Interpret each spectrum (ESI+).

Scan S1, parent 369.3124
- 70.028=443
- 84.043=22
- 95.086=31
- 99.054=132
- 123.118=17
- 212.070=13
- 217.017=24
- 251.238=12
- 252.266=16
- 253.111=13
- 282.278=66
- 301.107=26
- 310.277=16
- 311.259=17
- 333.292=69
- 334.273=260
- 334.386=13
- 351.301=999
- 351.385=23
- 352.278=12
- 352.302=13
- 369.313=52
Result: Likely formula C21H40N2O3 ([M+H]+, ion C21H41N2O3+). Estimated probability 0.89. RT 305 s.
Annotated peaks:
- 70.028: C3H4NO+
- 99.054: C4H7N2O+
- 282.278: C18H36NO+ (loss of C3H5NO2)
- 334.273: C21H36NO2+ (loss of H2O + NH3)
- 351.301: C21H39N2O2+ (loss of H2O)
- 369.313: C21H41N2O3+ (precursor)

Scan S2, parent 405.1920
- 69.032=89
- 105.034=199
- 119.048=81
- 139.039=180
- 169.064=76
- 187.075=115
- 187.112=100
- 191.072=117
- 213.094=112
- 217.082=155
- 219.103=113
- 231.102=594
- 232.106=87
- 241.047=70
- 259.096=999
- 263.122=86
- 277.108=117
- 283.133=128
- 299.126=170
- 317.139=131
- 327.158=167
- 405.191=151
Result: Formula C22H28O7, ion [M+H]+. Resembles Asteltoxin C (COc1cc(=O)oc(C=CC=CC=CC2OC3OC(C)C(C)(O)C3(C)C2O)c1C) but not peak for peak; possibly an isomer. Belongs to Furofurans. RT 312 s.
Annotated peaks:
- 139.039: C7H7O3+
- 187.112: C13H15O+
- 231.102: C14H15O3+ (loss of C8H14O4)
- 259.096: C15H15O4+ (loss of C7H14O3)
- 277.108: C15H17O5+ (loss of C7H12O2)
- 283.133: C18H19O3+ (loss of C4H10O4)
- 299.126: C18H19O4+ (loss of C4H10O3)
- 317.139: C18H21O5+ (loss of C4H8O2)
- 327.158: C20H23O4+ (loss of C2H6O3)
- 405.191: C22H29O7+ (precursor)

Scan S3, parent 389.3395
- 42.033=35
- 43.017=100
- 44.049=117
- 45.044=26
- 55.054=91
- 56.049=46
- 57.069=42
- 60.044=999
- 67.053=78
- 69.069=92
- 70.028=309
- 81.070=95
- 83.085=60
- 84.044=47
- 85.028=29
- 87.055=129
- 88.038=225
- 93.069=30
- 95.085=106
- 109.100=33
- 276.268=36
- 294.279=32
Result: Likely formula C21H44N2O4 ([M+H]+, ion C21H45N2O4+). Estimated probability 0.94. RT 313 s.
Annotated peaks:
- 43.017: C2H3O+
- 44.049: C2H6N+
- 55.054: C4H7+
- 56.049: C3H6N+
- 57.069: C4H9+
- 60.044: C2H6NO+
- 67.053: C5H7+
- 69.069: C5H9+
- 70.028: C3H4NO+
- 81.070: C6H9+
- 83.085: C6H11+
- 84.044: C4H6NO+
- 87.055: C3H7N2O+
- 88.038: C3H6NO2+
- 95.085: C7H11+

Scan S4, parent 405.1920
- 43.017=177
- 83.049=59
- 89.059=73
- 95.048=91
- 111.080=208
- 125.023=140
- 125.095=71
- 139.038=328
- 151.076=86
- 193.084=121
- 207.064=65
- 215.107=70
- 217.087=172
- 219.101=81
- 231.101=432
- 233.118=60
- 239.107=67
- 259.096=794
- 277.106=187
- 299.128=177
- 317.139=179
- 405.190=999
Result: Likely formula C22H28O7 ([M+H]+, ion C22H29O7+). Likely class: Furofurans. Estimated probability 0.96. RT 304 s.
Ranked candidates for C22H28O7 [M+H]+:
- Asteltoxin C, COc1cc(=O)oc(C=CC=CC=CC2OC3OC(C)C(C)(O)C3(C)C2O)c1C 12%
- none of these 88%
Annotated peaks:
- 43.017: C2H3O+
- 83.049: C5H7O+
- 89.059: C4H9O2+
- 95.048: C6H7O+
- 111.080: C7H11O+
- 125.023: C6H5O3+
- 125.095: C8H13O+
- 139.038: C7H7O3+
- 151.076: C9H11O2+
- 193.084: C11H13O3+
- 207.064: C11H11O4+ (loss of C11H18O3)
- 215.107: C14H15O2+ (loss of C8H14O5)
- 217.087: C13H13O3+ (loss of C9H16O4)
- 219.101: C13H15O3+ (loss of C9H14O4)
- 231.101: C14H15O3+ (loss of C8H14O4)
- 233.118: C14H17O3+ (loss of C8H12O4)
- 239.107: C16H15O2+ (loss of C6H14O5)
- 259.096: C15H15O4+ (loss of C7H14O3)
- 277.106: C15H17O5+ (loss of C7H12O2)
- 299.128: C18H19O4+ (loss of C4H10O3)
- 317.139: C18H21O5+ (loss of C4H8O2)
- 405.190: C22H29O7+ (precursor)

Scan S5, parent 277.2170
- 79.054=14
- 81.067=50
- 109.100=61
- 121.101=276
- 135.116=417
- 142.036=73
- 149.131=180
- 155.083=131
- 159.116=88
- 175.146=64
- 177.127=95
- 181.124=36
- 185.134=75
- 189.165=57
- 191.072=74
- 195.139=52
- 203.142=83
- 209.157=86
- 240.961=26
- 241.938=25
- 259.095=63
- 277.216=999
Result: Ion formula C18H29O2+; adduct and structure open. Estimated probability 0.92. RT 310 s.
Annotated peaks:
- 109.100: C8H13+ (loss of C10H16O2)
- 121.101: C9H13+ (loss of C9H16O2)
- 135.116: C10H15+ (loss of C8H14O2)
- 149.131: C11H17+ (loss of C7H12O2)
- 159.116: C12H15+ (loss of C6H14O2)
- 175.146: C13H19+ (loss of C5H10O2)
- 177.127: C12H17O+ (loss of C6H12O)
- 203.142: C14H19O+ (loss of C4H10O)
- 277.216: C18H29O2+ (precursor)

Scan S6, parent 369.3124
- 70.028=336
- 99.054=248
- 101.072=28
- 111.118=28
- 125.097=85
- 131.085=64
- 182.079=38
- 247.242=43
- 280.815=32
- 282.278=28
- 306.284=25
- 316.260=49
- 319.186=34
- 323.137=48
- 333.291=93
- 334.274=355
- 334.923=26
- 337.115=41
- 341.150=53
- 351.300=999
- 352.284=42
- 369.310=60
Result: Likely formula C21H40N2O3 ([M+H]+, ion C21H41N2O3+). Estimated probability 0.86. RT 307 s.
Annotated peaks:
- 70.028: C3H4NO+
- 99.054: C4H7N2O+
- 125.097: C8H13O+
- 131.085: C10H11+
- 247.242: C18H31+ (loss of C3H10N2O3)
- 316.260: C21H34NO+ (loss of 2 H2O + NH3)
- 333.291: C21H37N2O+ (loss of 2 H2O)
- 334.274: C21H36NO2+ (loss of H2O + NH3)
- 351.300: C21H39N2O2+ (loss of H2O)
- 352.284: C21H38NO3+ (loss of NH3)
- 369.310: C21H41N2O3+ (precursor)

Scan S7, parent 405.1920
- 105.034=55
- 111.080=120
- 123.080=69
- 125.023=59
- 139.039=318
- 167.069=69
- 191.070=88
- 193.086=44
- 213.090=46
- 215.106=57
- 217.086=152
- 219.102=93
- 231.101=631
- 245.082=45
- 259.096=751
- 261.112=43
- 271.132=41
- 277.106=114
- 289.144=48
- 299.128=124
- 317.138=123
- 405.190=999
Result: Likely formula C22H28O7 ([M+H]+, ion C22H29O7+). Likely class: Furofurans. Estimated probability 0.98. RT 302 s.
Ranked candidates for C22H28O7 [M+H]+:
- Asteltoxin C, COc1cc(=O)oc(C=CC=CC=CC2OC3OC(C)C(C)(O)C3(C)C2O)c1C 12%
- none of these 88%
Annotated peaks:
- 105.034: C7H5O+
- 111.080: C7H11O+
- 123.080: C8H11O+
- 125.023: C6H5O3+
- 139.039: C7H7O3+
- 167.069: C9H11O3+
- 191.070: C11H11O3+
- 193.086: C11H13O3+
- 213.090: C14H13O2+ (loss of C8H16O5)
- 215.106: C14H15O2+ (loss of C8H14O5)
- 217.086: C13H13O3+ (loss of C9H16O4)
- 219.102: C13H15O3+ (loss of C9H14O4)
- 231.101: C14H15O3+ (loss of C8H14O4)
- 245.082: C14H13O4+ (loss of C8H16O3)
- 259.096: C15H15O4+ (loss of C7H14O3)
- 261.112: C15H17O4+ (loss of C7H12O3)
- 271.132: C17H19O3+ (loss of C5H10O4)
- 277.106: C15H17O5+ (loss of C7H12O2)
- 289.144: C17H21O4+ (loss of C5H8O3)
- 299.128: C18H19O4+ (loss of C4H10O3)
- 317.138: C18H21O5+ (loss of C4H8O2)
- 405.190: C22H29O7+ (precursor)

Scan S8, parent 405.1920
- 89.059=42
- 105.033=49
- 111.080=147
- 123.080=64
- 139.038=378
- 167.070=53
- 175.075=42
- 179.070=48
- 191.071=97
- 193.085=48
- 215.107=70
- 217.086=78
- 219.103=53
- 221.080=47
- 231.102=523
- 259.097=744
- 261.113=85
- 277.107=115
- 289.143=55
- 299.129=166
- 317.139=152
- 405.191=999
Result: Likely formula C22H28O7 ([M+H]+, ion C22H29O7+). Likely class: Furofurans. Estimated probability 0.97. RT 300 s.
Ranked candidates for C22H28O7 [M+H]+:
- Asteltoxin C, COc1cc(=O)oc(C=CC=CC=CC2OC3OC(C)C(C)(O)C3(C)C2O)c1C 12%
- none of these 88%
Annotated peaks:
- 89.059: C4H9O2+
- 105.033: C7H5O+
- 111.080: C7H11O+
- 123.080: C8H11O+
- 139.038: C7H7O3+
- 167.070: C9H11O3+
- 175.075: C11H11O2+
- 179.070: C10H11O3+
- 191.071: C11H11O3+
- 193.085: C11H13O3+
- 215.107: C14H15O2+ (loss of C8H14O5)
- 217.086: C13H13O3+ (loss of C9H16O4)
- 219.103: C13H15O3+ (loss of C9H14O4)
- 221.080: C12H13O4+ (loss of C10H16O3)
- 231.102: C14H15O3+ (loss of C8H14O4)
- 259.097: C15H15O4+ (loss of C7H14O3)
- 261.113: C15H17O4+ (loss of C7H12O3)
- 277.107: C15H17O5+ (loss of C7H12O2)
- 289.143: C17H21O4+ (loss of C5H8O3)
- 299.129: C18H19O4+ (loss of C4H10O3)
- 317.139: C18H21O5+ (loss of C4H8O2)
- 405.191: C22H29O7+ (precursor)

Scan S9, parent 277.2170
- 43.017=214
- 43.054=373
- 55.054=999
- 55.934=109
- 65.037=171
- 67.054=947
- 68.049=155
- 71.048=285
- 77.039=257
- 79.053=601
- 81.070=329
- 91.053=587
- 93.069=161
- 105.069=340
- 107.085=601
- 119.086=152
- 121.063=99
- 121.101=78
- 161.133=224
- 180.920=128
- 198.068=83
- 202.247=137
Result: Ion formula C18H29O2+; adduct and structure open. Estimated probability 1.00. RT 310 s.
Annotated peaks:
- 43.017: C2H3O+
- 43.054: C3H7+
- 55.054: C4H7+
- 67.054: C5H7+
- 71.048: C4H7O+
- 77.039: C6H5+
- 79.053: C6H7+ (loss of C12H22O2)
- 81.070: C6H9+ (loss of C12H20O2)
- 91.053: C7H7+ (loss of C11H22O2)
- 93.069: C7H9+ (loss of C11H20O2)
- 105.069: C8H9+ (loss of C10H20O2)
- 107.085: C8H11+ (loss of C10H18O2)
- 119.086: C9H11+ (loss of C9H18O2)
- 121.063: C8H9O+ (loss of C10H20O)
- 121.101: C9H13+ (loss of C9H16O2)
- 161.133: C12H17+ (loss of C6H12O2)

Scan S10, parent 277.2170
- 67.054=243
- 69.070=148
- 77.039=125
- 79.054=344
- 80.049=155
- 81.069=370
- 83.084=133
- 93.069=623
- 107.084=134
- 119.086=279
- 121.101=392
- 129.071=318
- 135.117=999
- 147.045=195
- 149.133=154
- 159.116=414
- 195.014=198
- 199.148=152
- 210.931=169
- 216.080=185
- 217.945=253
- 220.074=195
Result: Ion formula C18H29O2+; adduct and structure open. Likely class: Fatty Acyls. Estimated probability 0.99. RT 310 s.
Annotated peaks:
- 67.054: C5H7+
- 69.070: C5H9+
- 77.039: C6H5+
- 79.054: C6H7+ (loss of C12H22O2)
- 81.069: C6H9+ (loss of C12H20O2)
- 83.084: C6H11+ (loss of C12H18O2)
- 93.069: C7H9+ (loss of C11H20O2)
- 119.086: C9H11+ (loss of C9H18O2)
- 121.101: C9H13+ (loss of C9H16O2)
- 135.117: C10H15+ (loss of C8H14O2)
- 149.133: C11H17+ (loss of C7H12O2)
- 159.116: C12H15+ (loss of C6H14O2)
- 199.148: C15H19+ (loss of C3H10O2)

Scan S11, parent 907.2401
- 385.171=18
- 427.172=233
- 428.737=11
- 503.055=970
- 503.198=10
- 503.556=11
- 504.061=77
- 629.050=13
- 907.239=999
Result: No confident match or formula. RT 304 s.

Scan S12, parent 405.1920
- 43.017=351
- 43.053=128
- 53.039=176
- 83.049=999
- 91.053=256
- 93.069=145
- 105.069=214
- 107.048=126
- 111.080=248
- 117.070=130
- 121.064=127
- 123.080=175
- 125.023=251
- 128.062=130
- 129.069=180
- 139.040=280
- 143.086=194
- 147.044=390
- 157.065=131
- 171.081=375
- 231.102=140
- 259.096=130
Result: Formula C22H28O7, ion [M+H]+. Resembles Asteltoxin C (c1(=O)cc(OC)c(C)c(C=CC=CC=CC2OC3OC(C)C(C)(O)C3(C)C2O)o1) but not peak for peak; possibly an isomer. Class: Organoheterocyclic compounds > Furofurans. RT 305 s.
Annotated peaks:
- 43.017: C2H3O+
- 53.039: C4H5+
- 83.049: C5H7O+
- 91.053: C7H7+
- 93.069: C7H9+
- 105.069: C8H9+
- 107.048: C7H7O+
- 111.080: C7H11O+
- 117.070: C9H9+
- 121.064: C8H9O+
- 123.080: C8H11O+
- 129.069: C10H9+
- 139.040: C7H7O3+
- 143.086: C11H11+
- 147.044: C9H7O2+
- 157.065: C11H9O+
- 171.081: C12H11O+

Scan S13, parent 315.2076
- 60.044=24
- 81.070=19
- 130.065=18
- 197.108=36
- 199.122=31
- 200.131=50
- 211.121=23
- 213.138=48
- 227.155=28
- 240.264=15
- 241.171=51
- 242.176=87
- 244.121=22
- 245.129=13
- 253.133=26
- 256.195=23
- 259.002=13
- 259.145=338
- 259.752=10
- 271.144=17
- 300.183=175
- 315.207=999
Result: Ion formula C19H27N2O2+; adduct and structure open. Estimated probability 0.99. RT 311 s.
Annotated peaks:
- 60.044: C2H6NO+
- 81.070: C6H9+
- 130.065: C9H8N+ (loss of C10H19NO2)
- 197.108: C13H13N2+ (loss of C6H14O2)
- 199.122: C13H15N2+ (loss of C6H12O2)
- 211.121: C14H15N2+ (loss of C5H12O2)
- 213.138: C14H17N2+ (loss of C5H10O2)
- 227.155: C15H19N2+ (loss of C4H8O2)
- 241.171: C16H21N2+ (loss of C3H6O2)
- 253.133: C16H17N2O+ (loss of C3H10O)
- 259.145: C15H19N2O2+ (loss of C4H8)
- 271.144: C16H19N2O2+ (loss of C3H8)
- 315.207: C19H27N2O2+ (precursor)

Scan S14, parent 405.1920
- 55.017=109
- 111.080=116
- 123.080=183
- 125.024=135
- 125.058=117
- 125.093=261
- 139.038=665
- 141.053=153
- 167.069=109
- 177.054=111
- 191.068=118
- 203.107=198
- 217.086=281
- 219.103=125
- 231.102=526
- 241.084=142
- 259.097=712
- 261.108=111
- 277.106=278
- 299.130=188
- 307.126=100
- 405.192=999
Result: Likely formula C22H28O7 ([M+H]+, ion C22H29O7+). Likely class: Furofurans. Estimated probability 0.93. RT 307 s.
Ranked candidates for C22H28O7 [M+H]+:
- Asteltoxin C, COc1cc(=O)oc(C=CC=CC=CC2OC3OC(C)C(C)(O)C3(C)C2O)c1C 12%
- none of these 88%
Annotated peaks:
- 55.017: C3H3O+
- 111.080: C7H11O+
- 123.080: C8H11O+
- 125.024: C6H5O3+
- 125.058: C7H9O2+
- 139.038: C7H7O3+
- 141.053: C7H9O3+
- 167.069: C9H11O3+
- 177.054: C10H9O3+
- 191.068: C11H11O3+
- 203.107: C13H15O2+
- 217.086: C13H13O3+ (loss of C9H16O4)
- 231.102: C14H15O3+ (loss of C8H14O4)
- 241.084: C15H13O3+ (loss of C7H16O4)
- 259.097: C15H15O4+ (loss of C7H14O3)
- 277.106: C15H17O5+ (loss of C7H12O2)
- 405.192: C22H29O7+ (precursor)

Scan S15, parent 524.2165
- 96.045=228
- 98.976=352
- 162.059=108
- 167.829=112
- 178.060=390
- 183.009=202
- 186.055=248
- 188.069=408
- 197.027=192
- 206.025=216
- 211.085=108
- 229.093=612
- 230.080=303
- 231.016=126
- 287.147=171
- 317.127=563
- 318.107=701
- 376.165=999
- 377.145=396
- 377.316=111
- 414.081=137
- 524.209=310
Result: No confident match or formula. RT 299 s.

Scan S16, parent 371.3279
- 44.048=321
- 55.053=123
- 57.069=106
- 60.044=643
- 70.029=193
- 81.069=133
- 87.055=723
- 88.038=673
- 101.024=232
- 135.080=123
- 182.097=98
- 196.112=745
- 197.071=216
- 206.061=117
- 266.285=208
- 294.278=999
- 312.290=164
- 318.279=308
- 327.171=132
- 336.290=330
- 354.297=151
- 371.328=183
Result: Ion formula C21H43N2O3+; adduct and structure open. Estimated probability 1.00. RT 309 s.
Annotated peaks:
- 44.048: C2H6N+
- 55.053: C4H7+
- 57.069: C4H9+
- 60.044: C2H6NO+
- 70.029: C3H4NO+
- 81.069: C6H9+
- 87.055: C3H7N2O+
- 88.038: C3H6NO2+
- 101.024: C4H5O3+
- 135.080: C9H11O+
- 266.285: C18H36N+ (loss of C3H7NO3)
- 294.278: C19H36NO+ (loss of C2H7NO2)
- 312.290: C19H38NO2+ (loss of C2H5NO)
- 318.279: C21H36NO+ (loss of 2 H2O + NH3)
- 336.290: C21H38NO2+ (loss of H2O + NH3)
- 354.297: C21H40NO3+ (loss of NH3)
- 371.328: C21H43N2O3+ (precursor)

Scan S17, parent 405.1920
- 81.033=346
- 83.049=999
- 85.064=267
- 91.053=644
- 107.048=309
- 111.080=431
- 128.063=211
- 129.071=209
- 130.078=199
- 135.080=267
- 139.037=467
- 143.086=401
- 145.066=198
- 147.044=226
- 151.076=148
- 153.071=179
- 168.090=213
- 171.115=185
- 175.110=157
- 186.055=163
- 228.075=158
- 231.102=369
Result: Likely formula C22H28O7 ([M+H]+, ion C22H29O7+). Estimated probability 0.99. RT 312 s.
Ranked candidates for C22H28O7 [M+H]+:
- Asteltoxin C, COc1cc(=O)oc(C=CC=CC=CC2OC3OC(C)C(C)(O)C3(C)C2O)c1C 30%
- COc1cc(=O)oc(C=CC=CC=CC2OC3(C)C(C)OC(C)(C2O)C3O)c1C 20%
- COc1cc(C=CC=CC=CC2(C)OC3(C)C(C)OC(C)(C2O)C3O)oc(=O)c1 5%
- none of these 45%
Annotated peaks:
- 81.033: C5H5O+
- 83.049: C5H7O+
- 85.064: C5H9O+
- 91.053: C7H7+
- 107.048: C7H7O+
- 111.080: C7H11O+
- 129.071: C10H9+
- 135.080: C9H11O+
- 139.037: C7H7O3+
- 143.086: C11H11+
- 147.044: C9H7O2+
- 151.076: C9H11O2+
- 153.071: C12H9+
- 171.115: C13H15+
- 175.110: C12H15O+
- 231.102: C14H15O3+ (loss of C8H14O4)

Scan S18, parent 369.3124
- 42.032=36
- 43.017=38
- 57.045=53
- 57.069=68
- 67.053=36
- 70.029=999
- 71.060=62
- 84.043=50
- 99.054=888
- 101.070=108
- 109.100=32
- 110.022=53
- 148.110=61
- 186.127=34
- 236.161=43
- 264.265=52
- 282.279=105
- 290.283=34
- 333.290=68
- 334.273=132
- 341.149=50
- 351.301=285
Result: Likely formula C21H40N2O3 ([M+H]+, ion C21H41N2O3+). Estimated probability 0.82. RT 305 s.
Annotated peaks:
- 57.045: C2H5N2+
- 57.069: C4H9+
- 70.029: C3H4NO+
- 71.060: C3H7N2+
- 84.043: C4H6NO+
- 99.054: C4H7N2O+
- 101.070: C4H9N2O+
- 110.022: C5H4NO2+
- 264.265: C18H34N+ (loss of C3H7NO3)
- 282.279: C18H36NO+ (loss of C3H5NO2)
- 333.290: C21H37N2O+ (loss of 2 H2O)
- 334.273: C21H36NO2+ (loss of H2O + NH3)
- 351.301: C21H39N2O2+ (loss of H2O)

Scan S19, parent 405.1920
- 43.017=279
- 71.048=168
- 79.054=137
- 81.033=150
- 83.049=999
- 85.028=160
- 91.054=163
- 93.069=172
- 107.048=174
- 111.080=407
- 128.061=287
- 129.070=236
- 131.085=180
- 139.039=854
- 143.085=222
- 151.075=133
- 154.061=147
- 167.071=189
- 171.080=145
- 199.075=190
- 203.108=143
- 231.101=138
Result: C22H28O7, [M+H]+: Asteltoxin C or an isomer (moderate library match). COc1cc(=O)oc(C=CC=CC=CC2OC3OC(C)C(C)(O)C3(C)C2O)c1C. (Organoheterocyclic compounds > Furofurans). RT 300 s.
Annotated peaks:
- 43.017: C2H3O+
- 71.048: C4H7O+
- 79.054: C6H7+
- 81.033: C5H5O+
- 83.049: C5H7O+
- 85.028: C4H5O2+
- 91.054: C7H7+
- 93.069: C7H9+
- 107.048: C7H7O+
- 111.080: C7H11O+
- 129.070: C10H9+
- 131.085: C10H11+
- 139.039: C7H7O3+
- 143.085: C11H11+
- 151.075: C9H11O2+
- 167.071: C9H11O3+
- 171.080: C12H11O+

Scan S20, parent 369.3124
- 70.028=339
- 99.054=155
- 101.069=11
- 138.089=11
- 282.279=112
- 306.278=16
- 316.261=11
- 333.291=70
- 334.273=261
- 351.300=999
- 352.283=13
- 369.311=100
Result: Likely formula C21H40N2O3 ([M+H]+, ion C21H41N2O3+). Estimated probability 0.89. RT 302 s.
Annotated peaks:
- 70.028: C3H4NO+
- 99.054: C4H7N2O+
- 282.279: C18H36NO+ (loss of C3H5NO2)
- 333.291: C21H37N2O+ (loss of 2 H2O)
- 334.273: C21H36NO2+ (loss of H2O + NH3)
- 351.300: C21H39N2O2+ (loss of H2O)
- 369.311: C21H41N2O3+ (precursor)

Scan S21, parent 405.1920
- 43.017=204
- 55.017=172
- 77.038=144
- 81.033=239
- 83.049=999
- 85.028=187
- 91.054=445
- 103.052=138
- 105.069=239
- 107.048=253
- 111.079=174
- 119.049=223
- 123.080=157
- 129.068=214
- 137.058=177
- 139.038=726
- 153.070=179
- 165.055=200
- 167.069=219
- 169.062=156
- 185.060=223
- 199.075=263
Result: Likely formula C22H28O7 ([M+H]+, ion C22H29O7+). Estimated probability 0.99. RT 307 s.
Ranked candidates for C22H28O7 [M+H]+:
- Asteltoxin C, COc1cc(=O)oc(C=CC=CC=CC2OC3OC(C)C(C)(O)C3(C)C2O)c1C 9%
- COc1cc(=O)oc(C=CC=CC=CC2OC3(C)C(C)OC(C)(C2O)C3O)c1C 4%
- none of these 87%
Annotated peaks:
- 43.017: C2H3O+
- 55.017: C3H3O+
- 77.038: C6H5+
- 81.033: C5H5O+
- 83.049: C5H7O+
- 85.028: C4H5O2+
- 91.054: C7H7+
- 103.052: C8H7+
- 105.069: C8H9+
- 107.048: C7H7O+
- 111.079: C7H11O+
- 119.049: C8H7O+
- 123.080: C8H11O+
- 129.068: C10H9+
- 137.058: C8H9O2+
- 139.038: C7H7O3+
- 153.070: C12H9+
- 165.055: C9H9O3+
- 167.069: C9H11O3+
- 185.060: C12H9O2+
- 199.075: C13H11O2+

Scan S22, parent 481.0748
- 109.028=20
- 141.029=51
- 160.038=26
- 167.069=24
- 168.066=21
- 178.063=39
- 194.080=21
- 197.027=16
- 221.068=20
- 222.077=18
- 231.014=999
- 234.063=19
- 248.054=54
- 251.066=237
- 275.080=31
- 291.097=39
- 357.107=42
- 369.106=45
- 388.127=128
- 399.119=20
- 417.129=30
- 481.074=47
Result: Likely formula C20H20N2O8S2 ([M+H]+, ion C20H21N2O8S2+). Estimated probability 0.90. RT 296 s.
Ranked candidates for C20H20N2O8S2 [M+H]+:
- Gliovirin, COc1ccc(C2SSC34CC56OC5C=CC(O)C6ON3C(=O)C2NC4=O)c(O)c1OC 32%
- COc1ccc(C=C2NC(=O)C34CC5(O)C(O)C=CC(SS3)C5ON4C2=O)c(O)c1OC 8%
- COc1cc(C2SSC34CC56OC5C=CC(O)C6ON3C(=O)C2N=C4O)cc(O)c1OC 6%
- none of these 54%
Annotated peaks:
- 141.029: C5H5N2O3+
- 369.106: C19H17N2O6+ (loss of CH4O2S2)
- 481.074: C20H21N2O8S2+ (precursor)

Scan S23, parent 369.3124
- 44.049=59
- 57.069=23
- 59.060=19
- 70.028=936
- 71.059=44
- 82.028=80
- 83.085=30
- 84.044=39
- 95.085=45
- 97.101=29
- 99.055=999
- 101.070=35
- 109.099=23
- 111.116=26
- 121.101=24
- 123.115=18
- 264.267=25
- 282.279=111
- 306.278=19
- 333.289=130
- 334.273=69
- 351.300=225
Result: Likely formula C21H40N2O3 ([M+H]+, ion C21H41N2O3+). Estimated probability 0.84. RT 302 s.
Annotated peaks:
- 44.049: C2H6N+
- 70.028: C3H4NO+
- 71.059: C3H7N2+
- 82.028: C4H4NO+
- 95.085: C7H11+
- 99.055: C4H7N2O+
- 282.279: C18H36NO+ (loss of C3H5NO2)
- 333.289: C21H37N2O+ (loss of 2 H2O)
- 334.273: C21H36NO2+ (loss of H2O + NH3)
- 351.300: C21H39N2O2+ (loss of H2O)

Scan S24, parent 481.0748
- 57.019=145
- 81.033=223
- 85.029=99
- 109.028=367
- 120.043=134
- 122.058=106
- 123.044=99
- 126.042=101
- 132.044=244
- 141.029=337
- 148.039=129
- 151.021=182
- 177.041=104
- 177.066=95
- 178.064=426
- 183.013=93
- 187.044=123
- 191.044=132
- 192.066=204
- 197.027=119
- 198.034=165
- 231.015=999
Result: Likely formula C20H20N2O8S2 ([M+H]+, ion C20H21N2O8S2+). Likely class: Phenols. Estimated probability 0.91. RT 301 s.
Ranked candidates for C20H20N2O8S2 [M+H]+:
- Gliovirin, COc1ccc(C2SSC34CC56OC5C=CC(O)C6ON3C(=O)C2NC4=O)c(O)c1OC 41%
- COc1ccc(C2SC3NC(=O)C4(CC56OC5C=CC(O)C6ON4C3=O)S2)c(O)c1OC 11%
- none of these 48%
Annotated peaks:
- 81.033: C5H5O+
- 85.029: C4H5O2+
- 109.028: C6H5O2+
- 120.043: C7H6NO+
- 122.058: C7H8NO+
- 123.044: C7H7O2+
- 132.044: C8H6NO+
- 141.029: C5H5N2O3+
- 148.039: C8H6NO2+
- 151.021: C8H7OS+
- 177.041: C7H13OS2+
- 177.066: C9H9N2O2+
- 178.064: C13H8N+
- 187.044: C4H11O8+
- 191.044: C9H7N2O3+

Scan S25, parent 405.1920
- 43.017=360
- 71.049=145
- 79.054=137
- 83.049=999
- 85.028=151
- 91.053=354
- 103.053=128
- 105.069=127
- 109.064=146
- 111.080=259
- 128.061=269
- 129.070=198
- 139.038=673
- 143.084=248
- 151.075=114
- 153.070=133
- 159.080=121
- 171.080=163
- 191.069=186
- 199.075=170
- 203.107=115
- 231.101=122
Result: Formula C22H28O7, ion [M+H]+. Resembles Asteltoxin C (COc1cc(=O)oc(C=CC=CC=CC2OC3OC(C)C(C)(O)C3(C)C2O)c1C) but not peak for peak; possibly an isomer. (Organoheterocyclic compounds > Furofurans). RT 302 s.
Annotated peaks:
- 43.017: C2H3O+
- 71.049: C4H7O+
- 79.054: C6H7+
- 83.049: C5H7O+
- 85.028: C4H5O2+
- 91.053: C7H7+
- 103.053: C8H7+
- 105.069: C8H9+
- 109.064: C7H9O+
- 111.080: C7H11O+
- 129.070: C10H9+
- 139.038: C7H7O3+
- 143.084: C11H11+
- 151.075: C9H11O2+
- 153.070: C12H9+
- 159.080: C11H11O+
- 171.080: C12H11O+
- 191.069: C11H11O3+

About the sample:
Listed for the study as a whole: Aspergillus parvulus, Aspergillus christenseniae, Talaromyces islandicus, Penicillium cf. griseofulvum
MS platform: 6545 Q-TOF LC/MS
Title: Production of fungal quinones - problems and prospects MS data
